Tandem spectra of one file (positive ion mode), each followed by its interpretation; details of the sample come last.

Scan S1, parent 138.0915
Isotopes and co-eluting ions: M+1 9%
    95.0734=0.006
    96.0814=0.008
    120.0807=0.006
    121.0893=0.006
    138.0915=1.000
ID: Ion formula C8H12NO+; adduct and structure open. Retention time: 203 s. Collision energy 30.
Annotated peaks: 96.0814 C6H10N+ loss of C2H2O | 120.0807 C8H10N+ loss of H2O | 121.0893 C8H11N+• | 138.0915 C8H12NO+ precursor

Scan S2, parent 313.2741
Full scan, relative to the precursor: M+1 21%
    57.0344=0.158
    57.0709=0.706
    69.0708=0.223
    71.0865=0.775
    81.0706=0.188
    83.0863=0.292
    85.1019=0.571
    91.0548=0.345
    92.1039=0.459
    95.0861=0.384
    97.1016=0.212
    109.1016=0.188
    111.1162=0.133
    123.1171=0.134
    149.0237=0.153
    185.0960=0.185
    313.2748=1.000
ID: Ion formula C19H37O3+; adduct and structure open. Class: Glycerolipids. May be an in-source fragment. Retention time: 205 s. Collision energy 30.
Annotated peaks: 57.0344 C3H5O+ | 57.0709 C4H9+ | 69.0708 C5H9+ | 71.0865 C5H11+ | 81.0706 C6H9+ | 83.0863 C6H11+ | 85.1019 C6H13+ | 91.0548 C7H7+ | 95.0861 C7H11+ | 97.1016 C7H13+ | 109.1016 C8H13+ | 123.1171 C9H15+ loss of C10H22O3 | 313.2748 C19H37O3+ precursor

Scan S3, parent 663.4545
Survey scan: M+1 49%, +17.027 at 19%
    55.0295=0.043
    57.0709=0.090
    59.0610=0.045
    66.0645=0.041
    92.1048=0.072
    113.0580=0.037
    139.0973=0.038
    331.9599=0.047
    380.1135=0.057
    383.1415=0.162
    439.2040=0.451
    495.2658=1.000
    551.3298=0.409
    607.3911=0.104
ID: C42H63O4P, seen as [M+H]+. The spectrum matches Tris(2,4-di-tert-butylphenyl)phosphate, CC(C)(C)c1ccc(OP(=O)(Oc2ccc(C(C)(C)C)cc2C(C)(C)C)Oc2ccc(C(C)(C)C)cc2C(C)(C)C)c(C(C)(C)C)c1 (MSI level 2). Belongs to Organic acids and derivatives / Organic phosphoric acids and derivatives. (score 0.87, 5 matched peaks). Retention time: 205 s. Collision energy 30.
Annotated peaks: 383.1415 C22H24O4P+ | 439.2040 C26H32O4P+ | 551.3298 C34H48O4P+ loss of C8H16

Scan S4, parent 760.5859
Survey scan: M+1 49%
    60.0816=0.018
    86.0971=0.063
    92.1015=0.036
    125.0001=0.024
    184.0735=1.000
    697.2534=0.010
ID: phosphatidylcholine; PC 34:1; C42H82NO8P; [M+H]+. Sum composition; the individual chains are not resolved. Retention time: 202 s. Collision energy 30.
Annotated peaks: 86.0971 C5H12N+ | 184.0735 C5H15NO4P+

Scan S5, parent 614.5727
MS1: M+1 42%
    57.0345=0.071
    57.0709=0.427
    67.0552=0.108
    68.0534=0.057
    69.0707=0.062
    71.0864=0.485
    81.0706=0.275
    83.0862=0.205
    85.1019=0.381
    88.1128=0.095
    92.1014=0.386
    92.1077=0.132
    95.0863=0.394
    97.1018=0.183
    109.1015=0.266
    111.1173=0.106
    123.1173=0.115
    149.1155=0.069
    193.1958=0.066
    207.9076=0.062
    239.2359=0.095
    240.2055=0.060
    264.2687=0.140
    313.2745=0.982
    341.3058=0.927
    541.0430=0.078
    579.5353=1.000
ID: Level 3: DG 16:0_18:0 | C37H72O5 | [M+NH4]+. Branching and the place of the chain on the backbone are not determined. Retention time: 201 s. Collision energy 30.
Annotated peaks: 57.0345 C3H5O+ | 57.0709 C4H9+ | 67.0552 C5H7+ | 69.0707 C5H9+ | 71.0864 C5H11+ | 81.0706 C6H9+ | 83.0862 C6H11+ | 85.1019 C6H13+ | 88.1128 C5H14N+ | 95.0863 C7H11+ | 97.1018 C7H13+ | 109.1015 C8H13+ | 111.1173 C8H15+ | 123.1173 C9H15+ | 193.1958 C14H25+ | 313.2745 C19H37O3+ | 341.3058 C21H41O3+

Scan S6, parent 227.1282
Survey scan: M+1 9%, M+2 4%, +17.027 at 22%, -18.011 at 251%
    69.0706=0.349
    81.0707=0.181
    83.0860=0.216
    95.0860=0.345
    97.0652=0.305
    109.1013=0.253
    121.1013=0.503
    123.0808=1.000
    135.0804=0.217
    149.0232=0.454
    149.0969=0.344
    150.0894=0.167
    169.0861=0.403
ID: Ion C12H19O4+, likely [M+H]+ of C12H18O4; structure open. Retention time: 204 s. Collision energy 30.
Candidates for C12H18O4 [M+H]+, with the chance of each: bis(prop-2-enyl) hexanedioate, C=CCOC(=O)CCCCC(=O)OCC=C 11% | bis(prop-2-enyl) 2-propylpropanedioate, C=CCOC(=O)C(CCC)C(=O)OCC=C 5% | other 84%
Annotated peaks: 69.0706 C5H9+ loss of C7H10O4 | 81.0707 C6H9+ loss of C6H10O4 | 83.0860 C6H11+ loss of C6H8O4 | 95.0860 C7H11+ loss of C5H8O4 | 97.0652 C6H9O+ loss of C6H10O3 | 109.1013 C8H13+ loss of C4H6O4 | 121.1013 C9H13+ loss of C3H6O4 | 123.0808 C8H11O+ loss of C4H8O3 | 135.0804 C9H11O+ loss of C3H8O3 | 149.0969 C10H13O+ loss of C2H6O3 | 169.0861 C9H13O3+ loss of C3H6O

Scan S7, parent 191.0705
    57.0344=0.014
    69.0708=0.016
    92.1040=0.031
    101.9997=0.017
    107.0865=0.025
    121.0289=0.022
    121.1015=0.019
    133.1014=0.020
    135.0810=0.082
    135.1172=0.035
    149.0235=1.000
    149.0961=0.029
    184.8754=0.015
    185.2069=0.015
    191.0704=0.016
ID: Ion formula C11H11O3+; adduct and structure open. Retention time: 203 s. Collision energy 30.
Candidates for C11H12O4 [M+H-H2O]+, with the chance of each: 2-propoxycarbonylbenzoic acid, CCCOC(=O)c1ccccc1C(=O)O 12% | other 88%
Annotated peaks: 135.0810 C9H11O+ loss of C2O2 | 149.0235 C8H5O3+ loss of C3H6 | 191.0704 C11H11O3+ precursor

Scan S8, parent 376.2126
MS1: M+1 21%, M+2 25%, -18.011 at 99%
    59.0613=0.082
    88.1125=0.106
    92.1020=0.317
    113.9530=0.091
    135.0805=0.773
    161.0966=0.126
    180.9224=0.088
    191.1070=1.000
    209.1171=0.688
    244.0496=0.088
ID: Ion formula C21H30NO5+; adduct and structure open. This ion alone may not settle the call. Retention time: 203 s. Collision energy 30.
Annotated peaks: 88.1125 C5H14N+ | 135.0805 C9H11O+ | 161.0966 C11H13O+ | 191.1070 C12H15O2+ loss of C9H15NO3

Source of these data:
Species: Homo sapiens
Acquired on: Thermo Q Exactive Orbitrap
This injection: extract: methanol; method: positive ion mode, C18 reversed phase; strain: A375; material: melanoma cells; chromatography: Reversed phase; Phenomenex Kinetex C18 (30 x 2.1mm,1.7 um)
Study: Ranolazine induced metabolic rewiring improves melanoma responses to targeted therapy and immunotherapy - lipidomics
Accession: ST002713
